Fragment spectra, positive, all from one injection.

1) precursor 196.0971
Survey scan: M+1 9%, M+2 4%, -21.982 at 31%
[196.0969, 1.00] C10H14NO3+ precursor;[96.0449, 0.56] C5H6NO+;[101.0602, 0.25] C5H9O2+;[55.0551, 0.20] C4H7+;[110.0606, 0.05] C6H8NO+;[87.0448, 0.04] C4H7O2+;[83.0497, 0.04] C5H7O+;[59.0499, 0.04] C3H7O+;[178.0862, 0.03] C10H12NO2+.
Interpretation: Composition C10H14NO3+; not identified further. (p = 0.99). It comes off at 467 s.
Possible structures for C10H13NO3 [M+H]+ (probability): 5-(4-oxo-1-pyridinyl)pentanoic acid, O=C(O)CCCCn1ccc(=O)cc1 (14%); O=C([O-])CCCC[n+]1cccc(O)c1 (in silico) (3%); none of these (83%)

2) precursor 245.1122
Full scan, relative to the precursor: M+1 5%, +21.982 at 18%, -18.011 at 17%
[245.1131, 1.00] C10H17N2O5+ precursor;[155.0814, 0.19] C7H11N2O2+;[137.0709, 0.11] C7H9N2O+;[108.0686, 0.10] C6H8N2+•;[227.1026, 0.06] C10H15N2O4+;[68.0503, 0.06] C4H6N+;[95.0610, 0.04] C5H7N2+;[209.0929, 0.04] C10H13N2O3+;[121.0760, 0.04] C7H9N2+;[185.0923, 0.03] C8H13N2O3+.
Interpretation: C10H17N2O5+; most likely C10H16N2O5 as [M+H]+. No structure assigned. (p = 0.98). It comes off at 469 s.

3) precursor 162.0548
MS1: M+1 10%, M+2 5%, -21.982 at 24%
[162.0549, 1.00] C9H8NO2+ precursor;[116.0498, 0.21] C8H6N+;[144.0444, 0.09] C9H6NO+;[84.0450, 0.09];[134.0601, 0.08] C8H8NO+;[89.0391, 0.07] C7H5+;[116.0704, 0.05];[130.0498, 0.03];[116.1070, 0.03];[56.0503, 0.02].
Interpretation: Composition C9H8NO2+; not identified further. (p = 1.00). It comes off at 472 s.

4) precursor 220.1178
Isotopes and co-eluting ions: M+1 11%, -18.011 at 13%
[202.1072, 1.00] C9H16NO4+;[156.1019, 0.95] C8H14NO2+;[174.1125, 0.65] C8H16NO3+;[84.0814, 0.34] C5H10N+;[220.1183, 0.31] C9H18NO5+ precursor;[184.0970, 0.31] C9H14NO3+;[112.0762, 0.20] C6H10NO+;[55.0550, 0.15];[100.0760, 0.13] C5H10NO+;[56.0503, 0.11] C3H6N+.
Interpretation: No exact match. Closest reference: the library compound, CC(O)C(NC(C)C(O)O)C(=O)O ([M+H]+ 194.1023), shifted by +26.0157 (+C2H2). So [M+H]+ of C9H17NO5. The scaffold is a hypothesis. It comes off at 472 s.

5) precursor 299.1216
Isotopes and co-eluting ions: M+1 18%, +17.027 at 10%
[264.0862, 1.00] C13H14NO5+;[222.0758, 0.75] C11H12NO4+;[239.1024, 0.68] C11H15N2O4+;[299.1243, 0.30] C13H19N2O6+ precursor;[246.0761, 0.29] C13H12NO4+;[221.0924, 0.24] C11H13N2O3+;[87.0447, 0.22] C4H7O2+;[194.0804, 0.17] C10H12NO3+;[236.0910, 0.16] C12H14NO4+;[263.1026, 0.14] C13H15N2O4+.
Interpretation: Composition C13H19N2O6+; not identified further. (p = 0.98). It comes off at 473 s.

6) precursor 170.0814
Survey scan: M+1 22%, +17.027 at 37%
[170.0812, 1.00] C8H12NO3+ precursor;[152.0706, 0.86] C8H10NO2+;[108.0811, 0.11] C7H10N+;[80.0501, 0.11] C5H6N+;[135.0677, 0.10] C8H9NO+•;[108.0448, 0.06] C6H6NO+;[153.0738, 0.04];[93.0577, 0.04];[79.0548, 0.04] C6H7+;[124.0760, 0.04] C7H10NO+.
Interpretation: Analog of 5-acetyl-2,6-dimethyl-2,3-dihydro-1H-pyridin-4-one (CC(=O)C1=C(C)NC(C)CC1=O); mass difference +1.9793, +O -CH2. Likely C8H11NO3, observed as [M+H]+. The scaffold is a hypothesis. It comes off at 480 s.

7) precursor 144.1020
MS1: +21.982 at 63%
[144.1018, 1.00] C7H14NO2+ precursor;[84.0814, 0.59] C5H10N+;[98.0968, 0.54] C6H12N+;[81.0705, 0.03] C6H9+.
Interpretation: Composition C7H14NO2+; not identified further. (p = 1.00). It comes off at 481 s.

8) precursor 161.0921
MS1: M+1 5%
[100.0762, 1.00] C5H10NO+;[90.0554, 0.12] C3H8NO2+;[161.0919, 0.06] C6H13N2O3+ precursor;[56.0504, 0.06] C3H6N+.
Interpretation: C6H13N2O3+; most likely C6H12N2O3 as [M+H]+. No structure assigned. (p = 0.97). It comes off at 486 s.
Possible structures for C6H12N2O3 [M+H]+ (probability): 5-(carbamoylamino)pentanoic acid, NC(=O)NCCCCC(=O)O (35%); none of these (65%)

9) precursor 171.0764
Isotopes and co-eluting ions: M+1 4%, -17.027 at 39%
[171.0761, 1.00] C7H11N2O3+ precursor;[107.0607, 0.29] C6H7N2+;[125.0711, 0.24] C6H9N2O+;[153.0638, 0.09];[80.0501, 0.06] C5H6N+;[95.0607, 0.04] C5H7N2+;[125.1072, 0.04];[72.0450, 0.03] C3H6NO+;[81.0452, 0.03] C4H5N2+;[109.0768, 0.02] C6H9N2+.
Interpretation: C7H11N2O3+; most likely C7H10N2O3 as [M+H]+. No structure assigned. (p = 0.91). It comes off at 487 s.
Possible structures for C7H10N2O3 [M+H]+ (probability): 3-hydroxy-2-(1H-pyrrol-2-ylamino)propanoic acid, O=C(O)C(CO)Nc1ccc[nH]1 (34%); O=C(O)C(O)CCc1cnc[nH]1 (in silico) (6%); O=C(O)C(CO)Cc1cnc[nH]1 (in silico) (3%); none of these (57%)

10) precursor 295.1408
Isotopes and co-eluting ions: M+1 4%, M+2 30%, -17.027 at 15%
[278.1133, 1.00] C13H16N3O4+;[260.1027, 0.35] C13H14N3O3+;[141.0658, 0.06] C6H9N2O2+;[120.0444, 0.06] C7H6NO+.
Interpretation: C13H19N4O4+; most likely C13H15N3O4 as [M+NH4]+. No structure assigned. (p = 0.79). It comes off at 489 s.

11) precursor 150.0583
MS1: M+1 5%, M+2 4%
[104.0533, 1.00] C4H10NS+;[56.0503, 0.76] C3H6N+;[133.0318, 0.70] C5H9O2S+;[61.0114, 0.58] C2H5S+;[102.0553, 0.24] C4H8NO2+;[150.0583, 0.23] C5H12NO2S+ precursor;[87.0269, 0.09] C4H7S+;[74.0606, 0.06] C3H8NO+;[74.0242, 0.06] C2H4NO2+.
Interpretation: Neutral formula C5H11NO2S ([M+H]+); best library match Methionine, SMILES CSCCC(N)C(=O)O. It comes off at 492 s.

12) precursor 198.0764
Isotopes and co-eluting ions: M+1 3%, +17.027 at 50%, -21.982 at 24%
[198.0757, 1.00] C9H12NO4+ precursor;[108.0447, 0.17] C6H6NO+;[96.0448, 0.09] C5H6NO+;[126.0552, 0.08] C6H8NO2+;[180.0648, 0.07] C9H10NO3+;[157.0607, 0.05];[154.0497, 0.03] C7H8NO3+;[152.0824, 0.02];[80.0499, 0.02] C5H6N+;[181.0322, 0.01].
Interpretation: Composition C9H12NO4+; not identified further. (p = 0.99). It comes off at 499 s.

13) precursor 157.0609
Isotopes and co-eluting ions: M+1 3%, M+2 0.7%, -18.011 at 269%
[111.0556, 1.00] C5H7N2O+;[157.0608, 0.96] C6H9N2O3+ precursor;[83.0610, 0.24] C4H7N2+;[82.0532, 0.22];[84.0813, 0.13];[111.0919, 0.10].
Interpretation: Composition C6H9N2O3+; not identified further. Likely class: Azoles. (p = 1.00). It comes off at 500 s.

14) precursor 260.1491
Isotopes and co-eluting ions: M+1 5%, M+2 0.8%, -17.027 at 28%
[225.1120, 1.00] C12H17O4+;[179.1065, 0.78] C11H15O2+;[165.0909, 0.41] C10H13O2+;[119.0856, 0.34] C9H11+;[207.1015, 0.28] C12H15O3+;[91.0547, 0.26] C7H7+;[243.1225, 0.21] C12H19O5+;[189.0909, 0.11] C12H13O2+;[161.0958, 0.09] C11H13O+;[137.0962, 0.08] C9H13O+.
Interpretation: Composition C12H22NO5+; not identified further. (p = 1.00). It comes off at 503 s.

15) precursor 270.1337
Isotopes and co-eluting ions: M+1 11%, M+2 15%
[270.1325, 1.00] C13H20NO5+ precursor;[55.0551, 0.07] C4H7+;[252.1220, 0.07] C13H18NO4+;[170.0808, 0.06] C8H12NO3+;[207.1011, 0.05] C12H15O3+;[152.0704, 0.05] C8H10NO2+;[161.0951, 0.03];[134.0600, 0.03] C8H8NO+;[110.0599, 0.03] C6H8NO+;[108.0446, 0.03] C6H6NO+.
Interpretation: Tentative composition C13H20NO5+. (p = 0.59). It comes off at 508 s.

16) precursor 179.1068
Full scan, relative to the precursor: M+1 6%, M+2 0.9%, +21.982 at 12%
[119.0857, 1.00] C9H11+;[91.0547, 0.54] C7H7+;[179.1066, 0.39] C11H15O2+ precursor;[133.1011, 0.27] C10H13+;[161.0958, 0.21] C11H13O+;[137.0960, 0.14] C9H13O+;[105.0702, 0.08] C8H9+;[117.0699, 0.07] C9H9+;[79.0548, 0.06] C6H7+.
Interpretation: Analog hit: 3-hydroxy-4,6-nonadienoic acid | CCC=CC=CC(O)CC(=O)O | [M+H-H2O]+ | delta +26.0157 | +C2H2. Ion formula C11H15O2+. Probably C2H2 more (two carbons and a double bond); the site is not known. The formula is firmer than the structure. It comes off at 509 s.

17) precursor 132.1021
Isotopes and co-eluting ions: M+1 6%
[86.0970, 1.00] C5H12N+;[132.1019, 0.69] C6H14NO2+ precursor;[87.0446, 0.62] C4H7O2+;[114.0915, 0.21] C6H12NO+;[69.0706, 0.10] C5H9+;[69.0342, 0.04] C4H5O+.
Interpretation: C6H14NO2+; most likely C6H13NO2 as [M+H]+. No structure assigned. (p = 0.87). It comes off at 512 s.

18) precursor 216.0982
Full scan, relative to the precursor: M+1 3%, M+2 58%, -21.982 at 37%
[216.0984, 1.00] C8H14N3O4+ precursor;[74.0607, 0.13] C3H8NO+;[56.0503, 0.07] C3H6N+;[87.0560, 0.04] C3H7N2O+;[70.0661, 0.03] C4H8N+;[116.0708, 0.02] C5H10NO2+;[101.0602, 0.02] C5H9O2+;[55.0549, 0.02] C4H7+;[188.1037, 0.02] C7H14N3O3+;[87.0446, 0.01] C4H7O2+.
Interpretation: Tentative composition C8H14N3O4+. (p = 0.90). It comes off at 513 s.

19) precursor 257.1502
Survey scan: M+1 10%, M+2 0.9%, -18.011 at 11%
[257.1492, 1.00] C12H21N2O4+ precursor;[239.1390, 0.22] C12H19N2O3+;[94.0657, 0.08] C6H8N+;[157.0972, 0.08] C7H13N2O2+;[55.0551, 0.07] C4H7+;[195.1125, 0.04] C10H15N2O2+;[221.1293, 0.04] C12H17N2O2+;[84.0814, 0.03] C5H10N+;[140.0703, 0.03] C7H10NO2+;[110.0714, 0.03].
Interpretation: C12H21N2O4+; most likely C12H20N2O4 as [M+H]+. No structure assigned. (p = 0.76). It comes off at 518 s.
Possible structures for C12H20N2O4 [M+H]+ (probability): O=C(O)CCCCN=CC=NCCCCC(=O)O (in silico) (17%); none of these (83%)

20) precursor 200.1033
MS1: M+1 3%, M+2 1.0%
[200.1039, 1.00] C8H14N3O3+ precursor;[182.0936, 0.36] C8H12N3O2+;[70.0659, 0.18] C4H8N+;[138.1025, 0.12] C7H12N3+;[121.0762, 0.10] C7H9N2+;[154.0972, 0.04] C7H12N3O+;[94.0657, 0.04] C6H8N+;[95.0607, 0.03] C5H7N2+;[112.0760, 0.03] C6H10NO+;[84.0814, 0.02] C5H10N+.
Interpretation: C8H14N3O3+; most likely C8H13N3O3 as [M+H]+. No structure assigned. (p = 0.73). It comes off at 518 s.

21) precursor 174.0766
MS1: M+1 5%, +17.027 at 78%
[128.0708, 1.00] C6H10NO2+;[174.0763, 0.35] C7H12NO4+ precursor;[100.0762, 0.20] C5H10NO+;[128.1069, 0.13];[156.1017, 0.13];[82.0658, 0.07] C5H8N+;[71.0500, 0.07] C4H7O+;[70.0659, 0.06] C4H8N+;[84.0815, 0.06] C5H10N+;[110.0966, 0.05].
Interpretation: C7H12NO4+; most likely C7H11NO4 as [M+H]+. No structure assigned. (p = 0.92). It comes off at 523 s.
Possible structures for C7H11NO4 [M+H]+ (probability): 2,6-Piperidinedicarboxylic acid, O=C(O)C1CCCC(C(=O)O)N1 (13%); none of these (87%)

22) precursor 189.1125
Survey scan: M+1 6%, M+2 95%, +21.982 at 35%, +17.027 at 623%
[125.0963, 1.00] C8H13O+;[189.1124, 0.72] C9H17O4+ precursor;[97.1017, 0.68] C7H13+;[55.0551, 0.46] C4H7+;[83.0863, 0.24] C6H11+;[100.0761, 0.23];[107.0860, 0.19] C8H11+;[172.0973, 0.16];[171.1011, 0.16] C9H15O3+;[147.0637, 0.12].
Interpretation: C9H17O4+; most likely C9H16O4 as [M+H]+. No structure assigned. (p = 0.94). It comes off at 523 s.
Possible structures for C9H16O4 [M+H]+ (probability): Azelaic acid, O=C(O)CCCCCCCC(=O)O (49%); 3-ethylheptanedioic acid, CCC(CCCC(=O)O)CC(=O)O (3%); 3,4-dimethylheptanedioic acid, CC(CCC(=O)O)C(C)CC(=O)O (3%); none of these (45%)

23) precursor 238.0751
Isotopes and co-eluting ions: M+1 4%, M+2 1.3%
[117.0549, 1.00] C5H9O3+;[122.0273, 0.78] C3H8NO2S+;[99.0446, 0.38] C5H7O2+;[238.0739, 0.17] C8H16NO5S+ precursor;[221.0561, 0.12];[69.0343, 0.11] C4H5O+;[73.0293, 0.10] C3H5O2+;[71.0498, 0.05] C4H7O+;[138.0549, 0.05] C7H8NO2+;[58.9958, 0.05] C2H3S+.
Interpretation: C8H16NO5S+; most likely C8H15NO5S as [M+H]+. No structure assigned. Likely class: Carboxylic acids and derivatives. (p = 0.95). It comes off at 525 s.
Possible structures for C8H15NO5S [M+H]+ (probability): O=C(O)C(CS)NC1CC(O)C(CO)O1 (in silico) (7%); NC(CSC1CC(O)C(CO)O1)C(=O)O (in silico) (3%); none of these (90%)

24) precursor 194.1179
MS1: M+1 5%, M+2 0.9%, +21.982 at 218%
[194.1180, 1.00] C11H16NO2+ precursor;[94.0657, 0.48] C6H8N+;[55.0551, 0.19] C4H7+;[101.0602, 0.18] C5H9O2+;[148.0759, 0.10] C9H10NO+;[148.0963, 0.07];[159.0655, 0.06];[83.0500, 0.06] C5H7O+;[141.0547, 0.05];[87.0447, 0.05] C4H7O2+.
Interpretation: Composition C11H16NO2+; not identified further. (p = 0.99). It comes off at 527 s.
Possible structures for C11H16NO2 [M]+ (probability): 5-(4-methylpyridin-1-ium-1-yl)pentanoic acid, Cc1cc[n+](CCCCC(=O)O)cc1 (15%); 5-(2-methylpyridin-1-ium-1-yl)pentanoic acid, Cc1cccc[n+]1CCCCC(=O)O (10%); none of these (75%)

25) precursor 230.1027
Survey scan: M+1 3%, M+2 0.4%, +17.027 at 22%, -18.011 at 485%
[230.1044, 1.00] C10H16NO5+ precursor;[122.0603, 0.31] C7H8NO+;[212.0899, 0.21];[166.0863, 0.18] C9H12NO2+;[182.0797, 0.15];[138.0549, 0.06] C7H8NO2+;[86.0608, 0.05] C4H8NO+;[153.0788, 0.05] C8H11NO2+•;[200.1034, 0.05];[194.0804, 0.05] C10H12NO3+.
Interpretation: Composition C10H16NO5+; not identified further. (p = 0.98). It comes off at 531 s.

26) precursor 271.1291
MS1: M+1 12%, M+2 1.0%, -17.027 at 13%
[271.1287, 1.00] C12H19N2O5+ precursor;[253.1183, 0.80] C12H17N2O4+;[179.1179, 0.59] C10H15N2O+;[207.1129, 0.49] C11H15N2O2+;[225.1233, 0.43] C11H17N2O3+;[124.0758, 0.14] C7H10NO+;[141.1024, 0.09] C7H13N2O+;[81.0705, 0.06] C6H9+;[85.0290, 0.05] C4H5O2+;[80.0503, 0.04] C5H6N+.
Interpretation: C12H19N2O5+; most likely C12H18N2O5 as [M+H]+. No structure assigned. Likely class: Carboxylic acids and derivatives. (p = 0.97). It comes off at 531 s.

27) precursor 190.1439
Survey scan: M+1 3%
[190.1438, 1.00] C9H20NO3+ precursor;[55.0551, 0.15] C4H7+;[172.1332, 0.12] C9H18NO2+;[101.0602, 0.09] C5H9O2+;[154.1227, 0.08] C9H16NO+;[72.0815, 0.07] C4H10N+;[90.0921, 0.04] C4H12NO+;[144.1017, 0.03] C7H14NO2+;[100.0762, 0.03] C5H10NO+;[56.0504, 0.03] C3H6N+.
Interpretation: C9H20NO3+; most likely C9H19NO3 as [M+H]+. No structure assigned. (p = 0.97). It comes off at 543 s.
Possible structures for C9H19NO3 [M+H]+ (probability): CC(O)C(C)NCCCCC(=O)O (in silico) (8%); 5-(4-hydroxybutylamino)pentanoic acid, O=C(O)CCCCNCCCCO (7%); none of these (85%)

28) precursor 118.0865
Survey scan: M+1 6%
[72.0816, 1.00] C4H10N+;[55.0551, 0.15] C4H7+.
Interpretation: Composition C5H12NO2+; not identified further. Likely class: Carboxylic acids and derivatives. (p = 1.00). It comes off at 556 s.

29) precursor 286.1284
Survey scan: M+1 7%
[286.1285, 1.00] C13H20NO6+ precursor;[268.1180, 0.13] C13H18NO5+;[55.0551, 0.12] C4H7+;[238.1075, 0.12] C12H16NO4+;[122.0603, 0.11] C7H8NO+;[101.0601, 0.04] C5H9O2+;[222.1125, 0.04] C12H16NO3+;[168.0655, 0.04] C8H10NO3+;[138.0550, 0.03] C7H8NO2+;[59.0501, 0.03] C3H7O+.
Interpretation: Best formula C13H19NO6 as [M+H]+; not identified further. It comes off at 557 s.

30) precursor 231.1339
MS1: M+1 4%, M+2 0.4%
[116.0709, 1.00] C5H10NO2+;[70.0659, 0.46] C4H8N+.
Interpretation: Composition C10H19N2O4+; not identified further. Likely class: Carboxylic acids and derivatives. (p = 1.00). It comes off at 563 s.

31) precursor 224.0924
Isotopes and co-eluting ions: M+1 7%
[224.0918, 1.00] C11H14NO4+ precursor;[124.0395, 0.51] C6H6NO2+;[101.0603, 0.45] C5H9O2+;[162.0551, 0.38] C9H8NO2+;[55.0551, 0.23] C4H7+;[83.0498, 0.08] C5H7O+;[59.0500, 0.05] C3H7O+;[80.0501, 0.04] C5H6N+;[134.0603, 0.03] C8H8NO+;[166.0585, 0.03].
Interpretation: C11H14NO4+; most likely C11H14NO4 as [M]+. No structure assigned. (p = 0.90). It comes off at 564 s.
Possible structures for C11H14NO4 [M]+ (probability): O=C(O)CCCC[n+]1cccc(C(=O)O)c1 (in silico) (21%); none of these (79%)

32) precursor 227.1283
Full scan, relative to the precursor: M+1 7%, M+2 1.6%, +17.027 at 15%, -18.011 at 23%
[121.1016, 1.00] C9H13+;[191.1068, 0.32] C12H15O2+;[227.1281, 0.23] C12H19O4+ precursor;[181.1224, 0.22] C11H17O2+;[163.1118, 0.19] C11H15O+;[93.0706, 0.15] C7H9+;[79.0550, 0.14] C6H7+;[209.1174, 0.13] C12H17O3+;[119.0860, 0.08] C9H11+;[67.0551, 0.08] C5H7+.
Interpretation: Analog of 2-Methyl-3-methoxy-4-phenylbutyric acid (COC(Cc1ccccc1)C(C)C(=O)O); mass difference +18.0106, +H2O. That gives C12H19O4+. Reads as water added: a hydrated form, or a less dehydrated ion of the same compound. The formula is firmer than the structure. It comes off at 573 s.

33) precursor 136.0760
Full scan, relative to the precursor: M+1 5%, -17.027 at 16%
[91.0549, 1.00] C7H7+;[136.0759, 0.72] C8H10NO+ precursor;[119.0495, 0.41] C8H7O+;[107.0498, 0.09] C7H7O+;[65.0394, 0.04] C5H5+.
Interpretation: Composition C8H10NO+; not identified further. (p = 1.00). It comes off at 574 s.

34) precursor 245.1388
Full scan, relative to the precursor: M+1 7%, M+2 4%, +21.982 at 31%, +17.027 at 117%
[121.1015, 1.00] C9H13+;[191.1067, 0.37] C12H15O2+;[227.1277, 0.36] C12H19O4+;[181.1224, 0.25] C11H17O2+;[209.1174, 0.18] C12H17O3+;[163.1119, 0.18] C11H15O+;[79.0550, 0.14] C6H7+;[93.0706, 0.13] C7H9+;[119.0861, 0.07] C9H11+;[67.0551, 0.07] C5H7+.
Interpretation: C12H21O5+; most likely C12H20O5 as [M+H]+. No structure assigned. (p = 0.97). It comes off at 574 s.

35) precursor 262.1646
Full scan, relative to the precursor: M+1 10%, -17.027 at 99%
[227.1278, 1.00] C12H19O4+;[121.1015, 0.69] C9H13+;[191.1066, 0.26] C12H15O2+;[209.1173, 0.25] C12H17O3+;[181.1221, 0.21] C11H17O2+;[93.0705, 0.13] C7H9+;[79.0550, 0.11] C6H7+;[163.1118, 0.11] C11H15O+;[202.1073, 0.11] C9H16NO4+;[245.1387, 0.08] C12H21O5+.
Interpretation: Composition C12H24NO5+; not identified further. (p = 1.00). It comes off at 577 s.

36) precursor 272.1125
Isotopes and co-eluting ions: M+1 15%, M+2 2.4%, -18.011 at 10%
[272.1125, 1.00] C12H18NO6+ precursor;[254.1018, 0.13] C12H16NO5+;[122.0602, 0.12] C7H8NO+;[87.0447, 0.12] C4H7O2+;[224.0919, 0.10] C11H14NO4+;[168.0654, 0.06] C8H10NO3+;[208.0962, 0.05] C11H14NO3+;[109.0525, 0.03] C6H7NO+•;[138.0546, 0.03] C7H8NO2+;[150.0549, 0.03] C8H8NO2+.
Interpretation: Tentative composition C12H18NO6+. (p = 0.71). It comes off at 577 s.

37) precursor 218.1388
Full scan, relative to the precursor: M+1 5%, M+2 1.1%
[218.1386, 1.00] C10H20NO4+ precursor;[55.0551, 0.10] C4H7+;[200.1278, 0.05] C10H18NO3+;[126.0915, 0.04] C7H12NO+;[100.0761, 0.04] C5H10NO+;[118.0867, 0.04] C5H12NO2+;[82.0657, 0.03] C5H8N+;[172.0969, 0.03] C8H14NO3+;[101.0602, 0.03] C5H9O2+;[154.0860, 0.03] C8H12NO2+.
Interpretation: Composition C10H20NO4+; not identified further. (p = 1.00). It comes off at 582 s.

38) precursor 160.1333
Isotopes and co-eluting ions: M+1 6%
[160.1333, 1.00] C8H18NO2+ precursor;[101.0602, 0.18] C5H9O2+;[60.0816, 0.16] C3H10N+;[55.0551, 0.14] C4H7+;[83.0498, 0.04] C5H7O+;[59.0500, 0.04] C3H7O+;[142.0863, 0.03];[87.0447, 0.01] C4H7O2+;[118.0869, 0.01] C5H12NO2+;[100.0763, 0.01] C5H10NO+.
Interpretation: Composition C8H18NO2+; not identified further. (p = 1.00). It comes off at 590 s.

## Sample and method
Sample origin: Homo sapiens
Mass spectrometer: Thermo Q Exactive HF hybrid Orbitrap
Clinical group: peanut allergic
Material: feces
Sample: chromatography: HILIC; SeQuant ZIC-pHILIC (150 x 2.1 mm,5um); allergic infant: Allergic 8 yrs
Data set: Stool global metabolite levels in peanut allergy (Part 2)
